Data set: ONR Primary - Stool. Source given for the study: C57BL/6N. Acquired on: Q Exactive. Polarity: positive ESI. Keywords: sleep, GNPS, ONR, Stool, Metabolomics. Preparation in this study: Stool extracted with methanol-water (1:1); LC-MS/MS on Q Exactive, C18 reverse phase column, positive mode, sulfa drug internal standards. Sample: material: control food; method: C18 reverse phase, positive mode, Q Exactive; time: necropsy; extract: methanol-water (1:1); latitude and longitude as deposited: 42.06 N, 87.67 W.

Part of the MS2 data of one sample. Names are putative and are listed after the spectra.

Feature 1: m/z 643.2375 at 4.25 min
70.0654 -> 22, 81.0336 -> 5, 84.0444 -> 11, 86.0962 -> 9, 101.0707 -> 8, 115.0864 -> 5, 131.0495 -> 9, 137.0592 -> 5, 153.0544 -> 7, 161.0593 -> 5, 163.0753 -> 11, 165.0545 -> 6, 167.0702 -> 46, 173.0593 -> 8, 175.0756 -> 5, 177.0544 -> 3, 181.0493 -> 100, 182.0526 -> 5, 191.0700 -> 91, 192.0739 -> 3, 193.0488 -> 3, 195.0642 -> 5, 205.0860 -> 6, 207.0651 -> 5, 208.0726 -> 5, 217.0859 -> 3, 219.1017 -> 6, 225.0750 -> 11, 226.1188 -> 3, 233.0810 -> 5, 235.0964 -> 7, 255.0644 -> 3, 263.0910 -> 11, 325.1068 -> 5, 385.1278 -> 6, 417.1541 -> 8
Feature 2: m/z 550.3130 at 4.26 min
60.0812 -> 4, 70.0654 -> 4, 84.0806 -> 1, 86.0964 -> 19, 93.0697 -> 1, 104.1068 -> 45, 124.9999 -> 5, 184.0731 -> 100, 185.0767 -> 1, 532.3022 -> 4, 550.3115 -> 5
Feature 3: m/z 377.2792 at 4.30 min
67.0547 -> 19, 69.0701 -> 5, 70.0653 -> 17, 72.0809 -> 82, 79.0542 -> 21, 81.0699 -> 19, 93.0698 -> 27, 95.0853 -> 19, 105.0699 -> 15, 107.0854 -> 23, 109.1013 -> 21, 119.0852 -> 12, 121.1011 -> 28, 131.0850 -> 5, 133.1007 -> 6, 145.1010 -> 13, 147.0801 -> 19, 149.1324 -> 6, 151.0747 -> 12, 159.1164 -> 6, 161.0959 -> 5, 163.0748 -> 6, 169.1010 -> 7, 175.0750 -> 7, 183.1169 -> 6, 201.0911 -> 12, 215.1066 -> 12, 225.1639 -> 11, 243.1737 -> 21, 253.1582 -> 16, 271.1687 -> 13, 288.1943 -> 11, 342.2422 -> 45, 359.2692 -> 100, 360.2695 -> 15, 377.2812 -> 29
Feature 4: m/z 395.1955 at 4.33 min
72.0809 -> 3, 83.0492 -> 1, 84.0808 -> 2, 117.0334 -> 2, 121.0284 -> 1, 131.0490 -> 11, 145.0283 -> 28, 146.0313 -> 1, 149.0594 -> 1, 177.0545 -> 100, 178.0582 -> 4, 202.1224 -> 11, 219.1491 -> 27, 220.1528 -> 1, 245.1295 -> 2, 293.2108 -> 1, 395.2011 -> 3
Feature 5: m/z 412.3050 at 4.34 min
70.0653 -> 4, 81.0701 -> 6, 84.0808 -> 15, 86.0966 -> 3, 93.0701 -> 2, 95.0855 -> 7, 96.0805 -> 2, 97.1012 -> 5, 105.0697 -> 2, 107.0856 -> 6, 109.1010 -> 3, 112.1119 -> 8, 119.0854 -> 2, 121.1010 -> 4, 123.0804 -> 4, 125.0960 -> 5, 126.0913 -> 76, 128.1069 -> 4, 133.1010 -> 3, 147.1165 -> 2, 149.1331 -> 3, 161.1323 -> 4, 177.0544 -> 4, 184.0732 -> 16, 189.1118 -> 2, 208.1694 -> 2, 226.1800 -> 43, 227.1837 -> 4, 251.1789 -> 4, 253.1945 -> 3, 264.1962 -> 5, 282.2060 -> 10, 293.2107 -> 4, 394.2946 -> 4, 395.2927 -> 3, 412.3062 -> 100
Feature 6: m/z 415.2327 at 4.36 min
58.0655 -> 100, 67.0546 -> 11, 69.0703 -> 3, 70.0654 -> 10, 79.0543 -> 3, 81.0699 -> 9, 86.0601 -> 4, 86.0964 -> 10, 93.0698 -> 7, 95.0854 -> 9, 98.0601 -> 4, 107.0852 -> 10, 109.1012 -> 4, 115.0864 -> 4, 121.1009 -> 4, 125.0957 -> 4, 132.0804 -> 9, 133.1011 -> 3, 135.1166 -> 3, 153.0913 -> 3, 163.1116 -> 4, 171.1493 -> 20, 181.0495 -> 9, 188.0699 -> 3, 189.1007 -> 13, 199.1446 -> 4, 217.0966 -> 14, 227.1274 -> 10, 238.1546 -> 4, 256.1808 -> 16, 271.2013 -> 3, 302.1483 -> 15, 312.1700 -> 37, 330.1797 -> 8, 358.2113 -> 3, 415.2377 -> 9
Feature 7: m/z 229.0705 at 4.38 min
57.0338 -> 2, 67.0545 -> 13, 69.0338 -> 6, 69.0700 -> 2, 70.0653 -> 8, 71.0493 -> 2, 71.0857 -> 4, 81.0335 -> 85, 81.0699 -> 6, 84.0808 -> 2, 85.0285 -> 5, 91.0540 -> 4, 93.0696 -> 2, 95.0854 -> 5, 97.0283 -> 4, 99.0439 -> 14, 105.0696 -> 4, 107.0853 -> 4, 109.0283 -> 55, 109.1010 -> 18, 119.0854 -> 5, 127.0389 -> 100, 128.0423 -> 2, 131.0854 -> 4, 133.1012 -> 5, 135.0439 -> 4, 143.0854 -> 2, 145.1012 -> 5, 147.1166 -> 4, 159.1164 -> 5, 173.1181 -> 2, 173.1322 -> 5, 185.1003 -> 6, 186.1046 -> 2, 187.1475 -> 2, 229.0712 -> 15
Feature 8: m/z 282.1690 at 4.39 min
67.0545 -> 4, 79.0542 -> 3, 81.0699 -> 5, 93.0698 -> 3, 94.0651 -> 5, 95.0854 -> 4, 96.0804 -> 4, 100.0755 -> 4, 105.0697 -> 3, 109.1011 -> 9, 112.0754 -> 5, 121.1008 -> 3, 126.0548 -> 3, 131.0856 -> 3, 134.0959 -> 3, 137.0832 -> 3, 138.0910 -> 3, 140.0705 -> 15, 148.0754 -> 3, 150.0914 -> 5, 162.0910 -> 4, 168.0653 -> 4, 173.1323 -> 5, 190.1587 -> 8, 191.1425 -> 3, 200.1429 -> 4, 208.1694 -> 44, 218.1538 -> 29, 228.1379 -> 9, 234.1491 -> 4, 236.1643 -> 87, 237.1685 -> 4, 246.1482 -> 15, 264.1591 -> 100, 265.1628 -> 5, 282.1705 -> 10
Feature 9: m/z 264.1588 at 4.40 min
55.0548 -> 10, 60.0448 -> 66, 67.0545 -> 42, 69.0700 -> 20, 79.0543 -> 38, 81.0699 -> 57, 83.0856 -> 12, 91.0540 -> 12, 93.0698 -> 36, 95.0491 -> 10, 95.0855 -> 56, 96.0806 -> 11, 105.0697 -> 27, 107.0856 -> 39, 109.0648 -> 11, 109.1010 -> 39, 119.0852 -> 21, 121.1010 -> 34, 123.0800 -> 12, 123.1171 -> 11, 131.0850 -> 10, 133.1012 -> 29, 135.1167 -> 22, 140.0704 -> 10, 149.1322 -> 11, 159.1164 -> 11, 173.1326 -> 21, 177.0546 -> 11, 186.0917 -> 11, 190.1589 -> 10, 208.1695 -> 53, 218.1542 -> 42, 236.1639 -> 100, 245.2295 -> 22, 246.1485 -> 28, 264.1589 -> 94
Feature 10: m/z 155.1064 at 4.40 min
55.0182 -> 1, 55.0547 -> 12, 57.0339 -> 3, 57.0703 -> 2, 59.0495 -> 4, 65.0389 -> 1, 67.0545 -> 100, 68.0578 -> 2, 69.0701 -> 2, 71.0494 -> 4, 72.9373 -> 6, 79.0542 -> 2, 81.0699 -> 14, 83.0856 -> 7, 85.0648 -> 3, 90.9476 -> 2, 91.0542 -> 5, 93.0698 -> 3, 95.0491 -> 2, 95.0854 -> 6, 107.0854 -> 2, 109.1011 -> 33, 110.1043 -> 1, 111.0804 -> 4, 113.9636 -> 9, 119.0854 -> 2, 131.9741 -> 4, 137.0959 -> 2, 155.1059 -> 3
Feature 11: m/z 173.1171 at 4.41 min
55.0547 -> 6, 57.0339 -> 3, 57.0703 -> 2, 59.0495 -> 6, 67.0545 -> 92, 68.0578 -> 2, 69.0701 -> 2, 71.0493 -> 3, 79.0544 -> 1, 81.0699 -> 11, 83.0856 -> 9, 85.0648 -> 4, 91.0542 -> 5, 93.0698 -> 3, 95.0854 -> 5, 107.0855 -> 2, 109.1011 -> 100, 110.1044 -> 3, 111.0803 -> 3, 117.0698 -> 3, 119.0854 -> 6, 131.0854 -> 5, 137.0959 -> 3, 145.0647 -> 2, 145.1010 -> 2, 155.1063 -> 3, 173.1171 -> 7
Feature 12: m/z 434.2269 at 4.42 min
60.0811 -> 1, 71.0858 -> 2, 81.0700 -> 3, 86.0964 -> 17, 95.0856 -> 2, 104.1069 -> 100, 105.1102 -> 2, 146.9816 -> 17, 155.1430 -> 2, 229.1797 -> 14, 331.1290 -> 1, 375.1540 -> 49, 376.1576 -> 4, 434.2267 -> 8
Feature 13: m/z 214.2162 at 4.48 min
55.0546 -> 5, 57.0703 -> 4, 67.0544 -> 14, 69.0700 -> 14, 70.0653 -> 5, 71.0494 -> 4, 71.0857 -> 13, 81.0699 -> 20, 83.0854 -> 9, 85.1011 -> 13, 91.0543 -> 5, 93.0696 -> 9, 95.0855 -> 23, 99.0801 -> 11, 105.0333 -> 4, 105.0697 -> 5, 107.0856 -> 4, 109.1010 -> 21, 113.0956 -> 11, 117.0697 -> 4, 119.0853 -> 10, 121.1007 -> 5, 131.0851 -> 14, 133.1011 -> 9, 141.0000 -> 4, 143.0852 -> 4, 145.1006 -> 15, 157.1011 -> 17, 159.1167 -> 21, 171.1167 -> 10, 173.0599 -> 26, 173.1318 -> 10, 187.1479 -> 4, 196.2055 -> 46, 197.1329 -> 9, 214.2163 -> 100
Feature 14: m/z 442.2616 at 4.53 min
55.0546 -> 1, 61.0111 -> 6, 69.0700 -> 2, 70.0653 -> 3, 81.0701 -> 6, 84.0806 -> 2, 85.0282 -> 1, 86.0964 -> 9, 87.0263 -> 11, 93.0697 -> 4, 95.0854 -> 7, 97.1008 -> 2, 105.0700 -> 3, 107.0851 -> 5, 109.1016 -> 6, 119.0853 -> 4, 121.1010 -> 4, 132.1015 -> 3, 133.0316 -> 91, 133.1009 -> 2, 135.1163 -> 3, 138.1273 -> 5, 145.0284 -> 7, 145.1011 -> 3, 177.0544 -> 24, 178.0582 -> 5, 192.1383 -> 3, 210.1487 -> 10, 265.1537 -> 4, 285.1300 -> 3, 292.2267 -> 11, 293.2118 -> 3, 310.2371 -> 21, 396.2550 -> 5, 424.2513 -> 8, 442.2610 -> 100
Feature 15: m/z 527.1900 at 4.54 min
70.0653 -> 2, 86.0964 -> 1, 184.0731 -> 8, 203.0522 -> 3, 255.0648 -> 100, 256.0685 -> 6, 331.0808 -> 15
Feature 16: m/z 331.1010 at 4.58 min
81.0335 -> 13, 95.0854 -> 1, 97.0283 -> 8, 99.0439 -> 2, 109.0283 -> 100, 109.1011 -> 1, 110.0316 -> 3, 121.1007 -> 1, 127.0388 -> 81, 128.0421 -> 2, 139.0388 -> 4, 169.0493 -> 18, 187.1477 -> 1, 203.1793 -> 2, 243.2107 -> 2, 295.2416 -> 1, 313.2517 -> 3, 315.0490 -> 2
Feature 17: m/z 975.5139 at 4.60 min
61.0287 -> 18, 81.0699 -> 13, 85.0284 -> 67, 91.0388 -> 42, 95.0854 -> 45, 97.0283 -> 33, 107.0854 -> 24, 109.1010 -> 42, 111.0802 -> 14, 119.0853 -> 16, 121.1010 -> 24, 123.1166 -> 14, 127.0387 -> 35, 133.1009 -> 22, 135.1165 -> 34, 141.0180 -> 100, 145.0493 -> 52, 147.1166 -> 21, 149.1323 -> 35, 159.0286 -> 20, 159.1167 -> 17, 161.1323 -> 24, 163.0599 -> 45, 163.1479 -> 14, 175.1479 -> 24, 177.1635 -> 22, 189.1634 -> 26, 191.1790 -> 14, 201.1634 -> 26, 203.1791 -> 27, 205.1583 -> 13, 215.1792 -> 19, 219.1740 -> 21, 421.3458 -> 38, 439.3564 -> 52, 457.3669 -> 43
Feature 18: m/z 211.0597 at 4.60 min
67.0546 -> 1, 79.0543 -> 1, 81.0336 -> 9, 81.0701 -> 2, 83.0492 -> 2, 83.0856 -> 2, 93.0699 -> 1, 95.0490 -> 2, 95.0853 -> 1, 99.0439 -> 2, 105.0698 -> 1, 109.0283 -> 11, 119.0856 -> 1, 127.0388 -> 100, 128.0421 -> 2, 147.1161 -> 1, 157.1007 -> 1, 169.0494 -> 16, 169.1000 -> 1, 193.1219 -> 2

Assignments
1 (643.2375): Level 2: HDPP-syringaresinol | C33H38O13 | [M+H]+ | COc1cc(C(=O)C(CO)Oc2c(OC)cc(C3OCC4C(c5cc(OC)c(O)c(OC)c5)OCC34)cc2OC)cc(OC)c1O
2 (550.3130): The ion is C26H49NO9P+. Class: Glycerophospholipids.
3 (377.2792): Likely formula C22H36N2O3 ([M+H]+, ion C22H37N2O3+).
4 (395.1955): Level 3: related to the [M+H]+ ion of Diferuloyl putrescine, COc1cc(C=CC(=O)NCCCCNC(=O)C=Cc2ccc(O)c(OC)c2)ccc1O, with -CH2O2 (-46.0055 Da). (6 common, 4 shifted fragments) Likely C23H26N2O4, observed as [M+H]+. Treat the relationship as a lead only.
5 (412.3050): Fragments: 226.1800 C13H24NO2+, 126.0913 C7H12NO+. The ion is C23H42NO5+.
6 (415.2327): Assigned ions: 312.1700 C18H22N3O2+, 256.1808 C16H22N3+, 171.1493 C9H19N2O+, 58.0655 C3H8N+. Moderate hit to Tentoxin, CC(C)CC1NC(=O)C(C)N(C)C(=O)CNC(=O)C(=Cc2ccccc2)N(C)C1=O; C22H30N4O4 as [M+H]+. The formula is firmer than the structure. Belongs to Carboxylic acids and derivatives.
7 (229.0705): The ion is C10H13O6+.
8 (282.1690): Likely formula C15H23NO4 ([M+H]+, ion C15H24NO4+).
Structure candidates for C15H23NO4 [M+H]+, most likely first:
- 0.08 Myxofacycline C, CC(C)CCCCC(=O)c1cc(CCCC(=O)O)no1
- 0.07 CCC1C(=O)NC(C=O)(C(O)C2C=CCCC2)C1(C)O
- 0.06 Dainic Acid A, CC(C)=CCC=C(C)C1CNC(C(=O)O)C1CC(=O)O
- 0.04 CC12OC(=O)C1(CC1CCCCC1)NC(=O)C2CCO (in silico)
- 0.04 CC=CCCCCC(O)C12NC(=O)C(C)C1(C)OC2=O
- 0.71 other
9 (264.1588): The ion is C15H22NO3+. Co-elutes with 8, which gives this ion as a fragment: possibly formed in the source.
10 (155.1064): Assigned ions: 109.1011 C8H13+, 67.0545 C5H7+. The ion is C9H15O2+.
11 (173.1171): The ion is C9H17O3+.
12 (434.2269): Losses: C3H9N (trimethylamine) to 375.1540. Diagnostic: 104.1069 choline. [M+Na]+ of LPC 10:0, C18H38NO7P; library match, given at the level the spectrum supports. (lysophosphatidylcholine)
13 (214.2162): The ion is C13H28NO+.
14 (442.2616): Fragments: 177.0544 C10H9O3+, 133.0316 C5H9O2S+. Likely formula C23H39NO5S ([M+H]+, ion C23H40NO5S+).
15 (527.1900): No annotation.
16 (331.1010): The ion is C14H19O9+. Class: Carboxylic acids and derivatives.
Structure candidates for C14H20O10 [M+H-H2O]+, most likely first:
- 0.18 CC(=O)OCC1OC(O)C(OC(C)=O)C(OC(C)=O)C1OC(C)=O
- 0.82 other
17 (975.5139): The ion is C48H79O20+.
18 (211.0597): Main product ions: 169.0494 C8H9O4+, 127.0388 C6H7O3+, 109.0283 C6H5O2+, 81.0336 C5H5O+. Likely formula C10H10O5 ([M+H]+, ion C10H11O5+).
Structure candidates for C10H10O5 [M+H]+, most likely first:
- 0.06 (2-acetyloxyoxepin-3-yl) acetate, CC(=O)OC1=C(OC(C)=O)OC=CC=C1
- 0.04 CC(=O)OC1=C(OC(C)=O)C2C=CC1O2
- 0.90 other
